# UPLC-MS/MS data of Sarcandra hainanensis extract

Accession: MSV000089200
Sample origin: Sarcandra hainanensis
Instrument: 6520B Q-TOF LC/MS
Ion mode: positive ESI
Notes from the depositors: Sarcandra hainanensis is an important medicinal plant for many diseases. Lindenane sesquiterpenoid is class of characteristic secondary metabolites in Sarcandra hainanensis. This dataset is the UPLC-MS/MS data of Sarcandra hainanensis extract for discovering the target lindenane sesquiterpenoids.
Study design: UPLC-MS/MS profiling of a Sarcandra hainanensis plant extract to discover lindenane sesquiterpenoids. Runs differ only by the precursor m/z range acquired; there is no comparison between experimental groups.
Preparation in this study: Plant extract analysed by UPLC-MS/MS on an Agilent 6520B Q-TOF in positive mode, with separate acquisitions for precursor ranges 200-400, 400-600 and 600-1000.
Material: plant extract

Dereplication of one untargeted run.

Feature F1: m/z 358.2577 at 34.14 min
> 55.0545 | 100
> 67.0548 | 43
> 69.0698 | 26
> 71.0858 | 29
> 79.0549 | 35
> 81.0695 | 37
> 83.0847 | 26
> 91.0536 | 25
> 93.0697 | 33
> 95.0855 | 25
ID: Likely formula C19H32O5 ([M+NH4]+, ion C19H36NO5+). Estimated probability 0.87.
Fragment ions: m/z 55.0545 C4H7+ | m/z 67.0548 C5H7+ | m/z 69.0698 C5H9+ | m/z 71.0858 C5H11+ | m/z 79.0549 C6H7+ | m/z 81.0695 C6H9+ | m/z 83.0847 C6H11+ | m/z 91.0536 C7H7+ | m/z 93.0697 C7H9+ | m/z 95.0855 C7H11+

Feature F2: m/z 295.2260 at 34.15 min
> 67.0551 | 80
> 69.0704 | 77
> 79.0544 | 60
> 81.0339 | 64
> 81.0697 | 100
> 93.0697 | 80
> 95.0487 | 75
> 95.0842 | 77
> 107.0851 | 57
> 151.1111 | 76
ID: The ion is C18H31O3+. Estimated probability 1.00.
Fragment ions: m/z 67.0551 C5H7+ | m/z 69.0704 C5H9+ | m/z 79.0544 C6H7+ | m/z 81.0339 C5H5O+ | m/z 81.0697 C6H9+ | m/z 93.0697 C7H9+ | m/z 95.0487 C6H7O+ | m/z 95.0842 C7H11+ | m/z 107.0851 C8H11+ | m/z 151.1111 C10H15O+

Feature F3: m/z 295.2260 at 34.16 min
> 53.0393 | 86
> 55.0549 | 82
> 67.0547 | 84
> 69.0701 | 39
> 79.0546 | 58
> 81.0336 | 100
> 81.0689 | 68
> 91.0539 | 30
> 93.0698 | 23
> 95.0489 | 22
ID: Likely formula C18H30O3 ([M+H]+, ion C18H31O3+). Estimated probability 0.98.
Fragment ions: m/z 53.0393 C4H5+ | m/z 55.0549 C4H7+ | m/z 67.0547 C5H7+ | m/z 69.0701 C5H9+ | m/z 79.0546 C6H7+ | m/z 81.0336 C5H5O+ | m/z 81.0689 C6H9+ | m/z 91.0539 C7H7+ | m/z 93.0698 C7H9+ | m/z 95.0489 C6H7O+

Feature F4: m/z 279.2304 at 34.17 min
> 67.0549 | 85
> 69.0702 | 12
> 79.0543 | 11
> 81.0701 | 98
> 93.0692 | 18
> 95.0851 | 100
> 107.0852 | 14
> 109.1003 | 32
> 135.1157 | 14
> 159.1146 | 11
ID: The ion is C18H31O2+. Estimated probability 1.00.
Fragment ions: m/z 67.0549 C5H7+ | m/z 69.0702 C5H9+ | m/z 79.0543 C6H7+ | m/z 81.0701 C6H9+ | m/z 93.0692 C7H9+ | m/z 95.0851 C7H11+ | m/z 107.0852 C8H11+ | m/z 109.1003 C8H13+ | m/z 135.1157 C10H15+

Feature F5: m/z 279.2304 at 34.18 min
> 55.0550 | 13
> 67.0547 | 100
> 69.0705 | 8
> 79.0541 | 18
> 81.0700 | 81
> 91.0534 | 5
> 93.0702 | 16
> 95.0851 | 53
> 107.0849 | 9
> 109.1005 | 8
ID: The ion is C18H31O2+. Class: Fatty Acyls. Estimated probability 1.00.
Fragment ions: m/z 55.0550 C4H7+ | m/z 67.0547 C5H7+ | m/z 69.0705 C5H9+ | m/z 79.0541 C6H7+ | m/z 81.0700 C6H9+ | m/z 91.0534 C7H7+ | m/z 93.0702 C7H9+ | m/z 95.0851 C7H11+ | m/z 107.0849 C8H11+ | m/z 109.1005 C8H13+

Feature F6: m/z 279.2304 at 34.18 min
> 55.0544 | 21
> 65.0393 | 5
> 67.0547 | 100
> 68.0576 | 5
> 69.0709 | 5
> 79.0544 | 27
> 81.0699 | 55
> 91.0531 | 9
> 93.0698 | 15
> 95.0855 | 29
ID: The ion is C18H31O2+. Estimated probability 1.00.
Fragment ions: m/z 55.0544 C4H7+ | m/z 65.0393 C5H5+ | m/z 67.0547 C5H7+ | m/z 69.0709 C5H9+ | m/z 79.0544 C6H7+ | m/z 81.0699 C6H9+ | m/z 91.0531 C7H7+ | m/z 93.0698 C7H9+ | m/z 95.0855 C7H11+

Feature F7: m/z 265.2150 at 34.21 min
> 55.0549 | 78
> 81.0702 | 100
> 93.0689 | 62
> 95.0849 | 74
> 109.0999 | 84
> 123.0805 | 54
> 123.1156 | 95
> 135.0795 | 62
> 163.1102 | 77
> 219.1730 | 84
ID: The ion is C17H29O2+. Estimated probability 0.99.
Fragment ions: m/z 55.0549 C4H7+ | m/z 81.0702 C6H9+ | m/z 93.0689 C7H9+ | m/z 95.0849 C7H11+ | m/z 109.0999 C8H13+ | m/z 123.0805 C8H11O+ | m/z 123.1156 C9H15+ | m/z 135.0795 C9H11O+ | m/z 163.1102 C11H15O+ | m/z 219.1730 C15H23O+

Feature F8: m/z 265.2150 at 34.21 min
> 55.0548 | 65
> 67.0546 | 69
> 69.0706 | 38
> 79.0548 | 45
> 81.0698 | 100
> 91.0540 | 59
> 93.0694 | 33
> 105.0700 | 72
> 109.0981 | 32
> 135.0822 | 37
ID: The ion is C17H29O2+. Estimated probability 0.92.
Fragment ions: m/z 55.0548 C4H7+ | m/z 67.0546 C5H7+ | m/z 69.0706 C5H9+ | m/z 79.0548 C6H7+ | m/z 81.0698 C6H9+ | m/z 91.0540 C7H7+ | m/z 93.0694 C7H9+ | m/z 105.0700 C8H9+

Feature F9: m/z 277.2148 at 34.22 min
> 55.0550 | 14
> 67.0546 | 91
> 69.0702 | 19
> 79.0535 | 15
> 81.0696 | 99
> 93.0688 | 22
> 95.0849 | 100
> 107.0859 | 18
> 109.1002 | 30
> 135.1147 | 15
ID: The ion is C18H29O2+. Estimated probability 1.00.
Fragment ions: m/z 55.0550 C4H7+ | m/z 67.0546 C5H7+ | m/z 69.0702 C5H9+ | m/z 79.0535 C6H7+ | m/z 81.0696 C6H9+ | m/z 93.0688 C7H9+ | m/z 95.0849 C7H11+ | m/z 107.0859 C8H11+ | m/z 109.1002 C8H13+ | m/z 135.1147 C10H15+

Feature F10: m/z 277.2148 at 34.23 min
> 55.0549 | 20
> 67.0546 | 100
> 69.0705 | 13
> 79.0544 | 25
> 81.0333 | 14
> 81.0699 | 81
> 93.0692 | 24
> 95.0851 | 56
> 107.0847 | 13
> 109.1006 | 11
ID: The ion is C18H29O2+. Estimated probability 1.00.
Fragment ions: m/z 55.0549 C4H7+ | m/z 67.0546 C5H7+ | m/z 69.0705 C5H9+ | m/z 79.0544 C6H7+ | m/z 81.0333 C5H5O+ | m/z 81.0699 C6H9+ | m/z 93.0692 C7H9+ | m/z 95.0851 C7H11+ | m/z 107.0847 C8H11+ | m/z 109.1006 C8H13+

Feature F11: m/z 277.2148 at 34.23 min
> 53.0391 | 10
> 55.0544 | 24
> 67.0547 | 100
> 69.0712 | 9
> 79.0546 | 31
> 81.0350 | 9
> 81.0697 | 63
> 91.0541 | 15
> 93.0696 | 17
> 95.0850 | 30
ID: The ion is C18H29O2+. Estimated probability 1.00.
Fragment ions: m/z 53.0391 C4H5+ | m/z 55.0544 C4H7+ | m/z 67.0547 C5H7+ | m/z 79.0546 C6H7+ | m/z 81.0697 C6H9+ | m/z 91.0541 C7H7+ | m/z 93.0696 C7H9+ | m/z 95.0850 C7H11+

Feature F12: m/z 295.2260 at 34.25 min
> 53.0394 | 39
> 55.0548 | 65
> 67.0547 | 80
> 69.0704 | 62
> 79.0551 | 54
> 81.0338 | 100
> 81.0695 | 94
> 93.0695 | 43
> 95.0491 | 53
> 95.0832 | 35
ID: The ion is C18H31O3+. Estimated probability 1.00.
Fragment ions: m/z 53.0394 C4H5+ | m/z 55.0548 C4H7+ | m/z 67.0547 C5H7+ | m/z 69.0704 C5H9+ | m/z 79.0551 C6H7+ | m/z 81.0338 C5H5O+ | m/z 81.0695 C6H9+ | m/z 93.0695 C7H9+ | m/z 95.0491 C6H7O+

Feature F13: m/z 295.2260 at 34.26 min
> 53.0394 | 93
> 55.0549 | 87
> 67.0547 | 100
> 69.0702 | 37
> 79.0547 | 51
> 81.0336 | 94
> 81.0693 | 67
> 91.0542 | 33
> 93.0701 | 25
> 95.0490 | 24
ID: Likely formula C18H30O3 ([M+H]+, ion C18H31O3+). Estimated probability 0.98.
Fragment ions: m/z 53.0394 C4H5+ | m/z 55.0549 C4H7+ | m/z 67.0547 C5H7+ | m/z 69.0702 C5H9+ | m/z 79.0547 C6H7+ | m/z 81.0336 C5H5O+ | m/z 81.0693 C6H9+ | m/z 91.0542 C7H7+ | m/z 93.0701 C7H9+ | m/z 95.0490 C6H7O+

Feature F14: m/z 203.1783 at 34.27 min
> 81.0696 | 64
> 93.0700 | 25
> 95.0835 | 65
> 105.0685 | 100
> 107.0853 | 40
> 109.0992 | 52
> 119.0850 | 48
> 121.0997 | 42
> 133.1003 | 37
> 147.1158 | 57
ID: The ion is C15H23+. Estimated probability 1.00.
Fragment ions: m/z 81.0696 C6H9+ | m/z 93.0700 C7H9+ | m/z 95.0835 C7H11+ | m/z 105.0685 C8H9+ | m/z 107.0853 C8H11+ | m/z 109.0992 C8H13+ | m/z 119.0850 C9H11+ | m/z 147.1158 C11H15+

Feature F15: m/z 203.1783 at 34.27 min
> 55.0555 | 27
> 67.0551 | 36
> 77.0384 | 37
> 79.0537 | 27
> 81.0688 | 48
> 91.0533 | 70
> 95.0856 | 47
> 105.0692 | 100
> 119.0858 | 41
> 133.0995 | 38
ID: The ion is C15H23+. Estimated probability 1.00.
Fragment ions: m/z 55.0555 C4H7+ | m/z 67.0551 C5H7+ | m/z 77.0384 C6H5+ | m/z 79.0537 C6H7+ | m/z 81.0688 C6H9+ | m/z 91.0533 C7H7+ | m/z 95.0856 C7H11+ | m/z 105.0692 C8H9+ | m/z 119.0858 C9H11+

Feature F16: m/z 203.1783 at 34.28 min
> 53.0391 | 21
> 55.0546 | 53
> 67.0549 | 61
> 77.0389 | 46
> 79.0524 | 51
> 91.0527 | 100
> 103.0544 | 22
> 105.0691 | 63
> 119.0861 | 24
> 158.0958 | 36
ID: The ion is C15H23+. Estimated probability 1.00.
Fragment ions: m/z 53.0391 C4H5+ | m/z 55.0546 C4H7+ | m/z 67.0549 C5H7+ | m/z 77.0389 C6H5+ | m/z 79.0524 C6H7+ | m/z 91.0527 C7H7+ | m/z 103.0544 C8H7+ | m/z 105.0691 C8H9+ | m/z 119.0861 C9H11+

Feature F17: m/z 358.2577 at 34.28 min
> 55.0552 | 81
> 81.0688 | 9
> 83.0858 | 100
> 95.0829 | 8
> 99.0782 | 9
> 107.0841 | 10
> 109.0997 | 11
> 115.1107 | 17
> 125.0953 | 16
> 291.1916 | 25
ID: The ion is C19H36NO5+. Estimated probability 0.95.
Fragment ions: m/z 55.0552 C4H7+ | m/z 81.0688 C6H9+ | m/z 83.0858 C6H11+ | m/z 107.0841 C8H11+ | m/z 109.0997 C8H13+ | m/z 115.1107 C7H15O+ | m/z 125.0953 C8H13O+ | m/z 291.1916 C18H27O3+

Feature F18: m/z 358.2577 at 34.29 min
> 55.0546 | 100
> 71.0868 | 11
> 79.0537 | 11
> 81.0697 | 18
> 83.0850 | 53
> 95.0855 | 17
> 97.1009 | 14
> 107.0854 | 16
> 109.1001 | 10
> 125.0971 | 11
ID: The ion is C19H36NO5+. Estimated probability 0.95.
Fragment ions: m/z 55.0546 C4H7+ | m/z 79.0537 C6H7+ | m/z 81.0697 C6H9+ | m/z 83.0850 C6H11+ | m/z 95.0855 C7H11+ | m/z 97.1009 C7H13+ | m/z 107.0854 C8H11+ | m/z 109.1001 C8H13+

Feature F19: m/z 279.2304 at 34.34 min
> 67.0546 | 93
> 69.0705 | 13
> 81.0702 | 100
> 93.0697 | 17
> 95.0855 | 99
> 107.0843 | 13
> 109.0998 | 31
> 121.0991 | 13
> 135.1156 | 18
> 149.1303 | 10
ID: The ion is C18H31O2+. Estimated probability 1.00.
Fragment ions: m/z 67.0546 C5H7+ | m/z 69.0705 C5H9+ | m/z 81.0702 C6H9+ | m/z 93.0697 C7H9+ | m/z 95.0855 C7H11+ | m/z 107.0843 C8H11+ | m/z 109.0998 C8H13+ | m/z 135.1156 C10H15+ | m/z 149.1303 C11H17+

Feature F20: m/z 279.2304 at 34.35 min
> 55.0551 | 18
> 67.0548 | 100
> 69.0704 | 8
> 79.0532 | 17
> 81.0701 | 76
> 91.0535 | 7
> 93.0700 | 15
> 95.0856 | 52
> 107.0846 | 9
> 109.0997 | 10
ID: The ion is C18H31O2+. Estimated probability 1.00.
Fragment ions: m/z 55.0551 C4H7+ | m/z 67.0548 C5H7+ | m/z 69.0704 C5H9+ | m/z 79.0532 C6H7+ | m/z 81.0701 C6H9+ | m/z 91.0535 C7H7+ | m/z 93.0700 C7H9+ | m/z 95.0856 C7H11+ | m/z 107.0846 C8H11+ | m/z 109.0997 C8H13+

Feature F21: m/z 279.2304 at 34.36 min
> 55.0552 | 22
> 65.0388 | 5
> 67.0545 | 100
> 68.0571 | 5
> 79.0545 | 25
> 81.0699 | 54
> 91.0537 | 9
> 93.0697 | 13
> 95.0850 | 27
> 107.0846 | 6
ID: The ion is C18H31O2+. Class: Fatty Acyls. Estimated probability 1.00.
Fragment ions: m/z 55.0552 C4H7+ | m/z 65.0388 C5H5+ | m/z 67.0545 C5H7+ | m/z 79.0545 C6H7+ | m/z 81.0699 C6H9+ | m/z 91.0537 C7H7+ | m/z 93.0697 C7H9+ | m/z 95.0850 C7H11+ | m/z 107.0846 C8H11+

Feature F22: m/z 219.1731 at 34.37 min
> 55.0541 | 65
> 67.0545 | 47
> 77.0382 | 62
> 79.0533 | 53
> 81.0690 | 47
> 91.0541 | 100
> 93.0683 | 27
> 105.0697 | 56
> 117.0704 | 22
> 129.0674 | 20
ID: The ion is C15H23O+. Estimated probability 1.00.
Fragment ions: m/z 55.0541 C4H7+ | m/z 67.0545 C5H7+ | m/z 77.0382 C6H5+ | m/z 79.0533 C6H7+ | m/z 81.0690 C6H9+ | m/z 91.0541 C7H7+ | m/z 93.0683 C7H9+ | m/z 105.0697 C8H9+ | m/z 117.0704 C9H9+

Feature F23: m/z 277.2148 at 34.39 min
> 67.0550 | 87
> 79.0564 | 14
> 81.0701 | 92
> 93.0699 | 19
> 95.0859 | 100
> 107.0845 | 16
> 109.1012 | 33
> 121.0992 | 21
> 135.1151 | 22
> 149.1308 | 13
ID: The ion is C18H29O2+. Estimated probability 1.00.
Fragment ions: m/z 67.0550 C5H7+ | m/z 81.0701 C6H9+ | m/z 93.0699 C7H9+ | m/z 95.0859 C7H11+ | m/z 107.0845 C8H11+ | m/z 109.1012 C8H13+ | m/z 135.1151 C10H15+ | m/z 149.1308 C11H17+

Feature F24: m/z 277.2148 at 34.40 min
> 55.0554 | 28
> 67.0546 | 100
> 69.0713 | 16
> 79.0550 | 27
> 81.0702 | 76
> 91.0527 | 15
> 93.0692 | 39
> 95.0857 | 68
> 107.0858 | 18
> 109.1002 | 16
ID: The ion is C18H29O2+. Estimated probability 1.00.
Fragment ions: m/z 55.0554 C4H7+ | m/z 67.0546 C5H7+ | m/z 79.0550 C6H7+ | m/z 81.0702 C6H9+ | m/z 91.0527 C7H7+ | m/z 93.0692 C7H9+ | m/z 95.0857 C7H11+ | m/z 107.0858 C8H11+ | m/z 109.1002 C8H13+

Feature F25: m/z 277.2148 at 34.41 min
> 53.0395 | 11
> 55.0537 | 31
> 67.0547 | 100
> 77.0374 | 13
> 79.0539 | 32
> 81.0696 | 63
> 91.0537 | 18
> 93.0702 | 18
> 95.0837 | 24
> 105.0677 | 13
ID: The ion is C18H29O2+. Estimated probability 1.00.
Fragment ions: m/z 53.0395 C4H5+ | m/z 55.0537 C4H7+ | m/z 67.0547 C5H7+ | m/z 77.0374 C6H5+ | m/z 79.0539 C6H7+ | m/z 81.0696 C6H9+ | m/z 91.0537 C7H7+ | m/z 93.0702 C7H9+ | m/z 95.0837 C7H11+

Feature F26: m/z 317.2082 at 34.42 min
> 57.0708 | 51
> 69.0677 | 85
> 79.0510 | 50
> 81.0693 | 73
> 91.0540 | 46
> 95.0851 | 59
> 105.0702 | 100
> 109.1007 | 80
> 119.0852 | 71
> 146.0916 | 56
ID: The ion is C20H29O3+. Estimated probability 0.91.
Fragment ions: m/z 57.0708 C4H9+ | m/z 81.0693 C6H9+ | m/z 91.0540 C7H7+ | m/z 95.0851 C7H11+ | m/z 105.0702 C8H9+ | m/z 109.1007 C8H13+ | m/z 119.0852 C9H11+

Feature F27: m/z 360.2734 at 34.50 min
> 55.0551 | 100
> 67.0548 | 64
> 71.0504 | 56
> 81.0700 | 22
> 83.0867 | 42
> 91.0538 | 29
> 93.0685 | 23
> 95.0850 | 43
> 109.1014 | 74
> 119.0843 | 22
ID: Likely formula C19H34O5 ([M+NH4]+, ion C19H38NO5+). Estimated probability 0.95.
Fragment ions: m/z 55.0551 C4H7+ | m/z 67.0548 C5H7+ | m/z 81.0700 C6H9+ | m/z 83.0867 C6H11+ | m/z 91.0538 C7H7+ | m/z 93.0685 C7H9+ | m/z 95.0850 C7H11+ | m/z 109.1014 C8H13+ | m/z 119.0843 C9H11+

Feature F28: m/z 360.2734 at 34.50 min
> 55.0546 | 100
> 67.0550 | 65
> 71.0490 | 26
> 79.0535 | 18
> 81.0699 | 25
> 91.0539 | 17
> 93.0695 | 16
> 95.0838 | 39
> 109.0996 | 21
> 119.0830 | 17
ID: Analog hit: Radiclonic acid | CCC(C)CC(C)CC(CO)CC(C)C=C(C)C=C(CC(C)C(=O)O)C(=O)O | [M+NH4]+ | delta -54.0470 | -C4H6. Likely C19H34O5, observed as [M+NH4]+. The scaffold is a hypothesis.
Fragment ions: m/z 55.0546 C4H7+ | m/z 67.0550 C5H7+ | m/z 79.0535 C6H7+ | m/z 81.0699 C6H9+ | m/z 91.0539 C7H7+ | m/z 93.0695 C7H9+ | m/z 95.0838 C7H11+ | m/z 109.0996 C8H13+

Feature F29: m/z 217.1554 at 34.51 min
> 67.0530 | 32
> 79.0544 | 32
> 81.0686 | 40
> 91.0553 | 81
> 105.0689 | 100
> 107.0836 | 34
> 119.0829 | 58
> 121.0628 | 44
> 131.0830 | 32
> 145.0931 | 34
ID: The ion is C15H21O+. Estimated probability 1.00.
Fragment ions: m/z 67.0530 C5H7+ | m/z 79.0544 C6H7+ | m/z 81.0686 C6H9+ | m/z 91.0553 C7H7+ | m/z 105.0689 C8H9+ | m/z 107.0836 C8H11+ | m/z 121.0628 C8H9O+

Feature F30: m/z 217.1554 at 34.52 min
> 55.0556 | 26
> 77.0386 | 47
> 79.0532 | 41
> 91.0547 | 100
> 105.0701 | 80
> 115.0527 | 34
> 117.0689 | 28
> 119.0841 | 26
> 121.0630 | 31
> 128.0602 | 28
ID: The ion is C15H21O+. Estimated probability 1.00.
Fragment ions: m/z 77.0386 C6H5+ | m/z 79.0532 C6H7+ | m/z 91.0547 C7H7+ | m/z 105.0701 C8H9+ | m/z 115.0527 C9H7+ | m/z 117.0689 C9H9+ | m/z 119.0841 C9H11+ | m/z 121.0630 C8H9O+

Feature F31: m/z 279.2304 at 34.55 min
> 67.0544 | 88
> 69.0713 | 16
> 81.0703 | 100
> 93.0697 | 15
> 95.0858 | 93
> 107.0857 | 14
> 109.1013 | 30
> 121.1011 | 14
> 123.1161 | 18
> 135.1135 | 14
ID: The ion is C18H31O2+. Estimated probability 1.00.
Fragment ions: m/z 67.0544 C5H7+ | m/z 81.0703 C6H9+ | m/z 93.0697 C7H9+ | m/z 95.0858 C7H11+ | m/z 107.0857 C8H11+ | m/z 109.1013 C8H13+ | m/z 123.1161 C9H15+

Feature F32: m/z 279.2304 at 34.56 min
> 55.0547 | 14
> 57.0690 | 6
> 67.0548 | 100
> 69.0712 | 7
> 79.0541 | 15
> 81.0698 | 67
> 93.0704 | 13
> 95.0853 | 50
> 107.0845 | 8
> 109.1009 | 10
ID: The ion is C18H31O2+. Class: Fatty Acyls. Estimated probability 1.00.
Fragment ions: m/z 55.0547 C4H7+ | m/z 57.0690 C4H9+ | m/z 67.0548 C5H7+ | m/z 79.0541 C6H7+ | m/z 81.0698 C6H9+ | m/z 93.0704 C7H9+ | m/z 95.0853 C7H11+ | m/z 107.0845 C8H11+ | m/z 109.1009 C8H13+

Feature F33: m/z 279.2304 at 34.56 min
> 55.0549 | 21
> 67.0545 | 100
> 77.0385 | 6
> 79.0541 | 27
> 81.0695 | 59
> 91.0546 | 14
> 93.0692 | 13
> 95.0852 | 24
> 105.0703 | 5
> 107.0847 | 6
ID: The ion is C18H31O2+. Estimated probability 1.00.
Fragment ions: m/z 55.0549 C4H7+ | m/z 67.0545 C5H7+ | m/z 77.0385 C6H5+ | m/z 79.0541 C6H7+ | m/z 81.0695 C6H9+ | m/z 91.0546 C7H7+ | m/z 93.0692 C7H9+ | m/z 95.0852 C7H11+ | m/z 105.0703 C8H9+ | m/z 107.0847 C8H11+

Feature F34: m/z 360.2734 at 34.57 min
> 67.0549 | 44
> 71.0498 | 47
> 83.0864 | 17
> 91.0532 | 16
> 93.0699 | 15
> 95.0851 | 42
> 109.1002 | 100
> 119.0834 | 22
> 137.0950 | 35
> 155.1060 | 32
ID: Likely formula C19H34O5 ([M+NH4]+, ion C19H38NO5+). Estimated probability 0.94.
Fragment ions: m/z 67.0549 C5H7+ | m/z 71.0498 C4H7O+ | m/z 83.0864 C6H11+ | m/z 91.0532 C7H7+ | m/z 93.0699 C7H9+ | m/z 95.0851 C7H11+ | m/z 109.1002 C8H13+ | m/z 119.0834 C9H11+ | m/z 137.0950 C9H13O+ | m/z 155.1060 C9H15O2+

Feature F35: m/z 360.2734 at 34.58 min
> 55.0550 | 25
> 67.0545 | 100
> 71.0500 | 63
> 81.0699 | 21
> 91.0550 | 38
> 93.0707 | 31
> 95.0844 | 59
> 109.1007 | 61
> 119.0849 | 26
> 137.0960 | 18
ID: Likely formula C19H34O5 ([M+NH4]+, ion C19H38NO5+). Estimated probability 0.95.
Fragment ions: m/z 55.0550 C4H7+ | m/z 67.0545 C5H7+ | m/z 71.0500 C4H7O+ | m/z 81.0699 C6H9+ | m/z 91.0550 C7H7+ | m/z 93.0707 C7H9+ | m/z 95.0844 C7H11+ | m/z 109.1007 C8H13+ | m/z 119.0849 C9H11+ | m/z 137.0960 C9H13O+

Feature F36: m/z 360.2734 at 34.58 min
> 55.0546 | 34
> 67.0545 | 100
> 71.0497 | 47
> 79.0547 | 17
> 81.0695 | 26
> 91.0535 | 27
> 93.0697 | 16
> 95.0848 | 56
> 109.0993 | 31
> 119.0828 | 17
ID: Level 3: related to the [M+NH4]+ ion of Radiclonic acid, CCC(C)CC(C)CC(CO)CC(C)C=C(C)C=C(CC(C)C(=O)O)C(=O)O, with -C4H6 (-54.0470 Da). That gives C19H34O5 ([M+NH4]+). The scaffold is a hypothesis.
Fragment ions: m/z 55.0546 C4H7+ | m/z 67.0545 C5H7+ | m/z 79.0547 C6H7+ | m/z 81.0695 C6H9+ | m/z 91.0535 C7H7+ | m/z 93.0697 C7H9+ | m/z 95.0848 C7H11+ | m/z 109.0993 C8H13+

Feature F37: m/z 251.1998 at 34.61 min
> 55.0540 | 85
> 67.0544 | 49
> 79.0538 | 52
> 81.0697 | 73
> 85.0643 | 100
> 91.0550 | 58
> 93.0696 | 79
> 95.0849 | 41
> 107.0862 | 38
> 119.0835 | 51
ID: Likely formula C16H26O2 ([M+H]+, ion C16H27O2+). Estimated probability 0.72.
Fragment ions: m/z 55.0540 C4H7+ | m/z 67.0544 C5H7+ | m/z 79.0538 C6H7+ | m/z 81.0697 C6H9+ | m/z 85.0643 C5H9O+ | m/z 91.0550 C7H7+ | m/z 93.0696 C7H9+ | m/z 95.0849 C7H11+ | m/z 107.0862 C8H11+ | m/z 119.0835 C9H11+

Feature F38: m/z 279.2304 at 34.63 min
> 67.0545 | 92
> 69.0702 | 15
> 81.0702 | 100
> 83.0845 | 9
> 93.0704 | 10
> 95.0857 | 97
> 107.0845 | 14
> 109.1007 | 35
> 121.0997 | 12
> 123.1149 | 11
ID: The ion is C18H31O2+. Estimated probability 1.00.
Fragment ions: m/z 67.0545 C5H7+ | m/z 69.0702 C5H9+ | m/z 81.0702 C6H9+ | m/z 83.0845 C6H11+ | m/z 93.0704 C7H9+ | m/z 95.0857 C7H11+ | m/z 107.0845 C8H11+ | m/z 109.1007 C8H13+ | m/z 123.1149 C9H15+
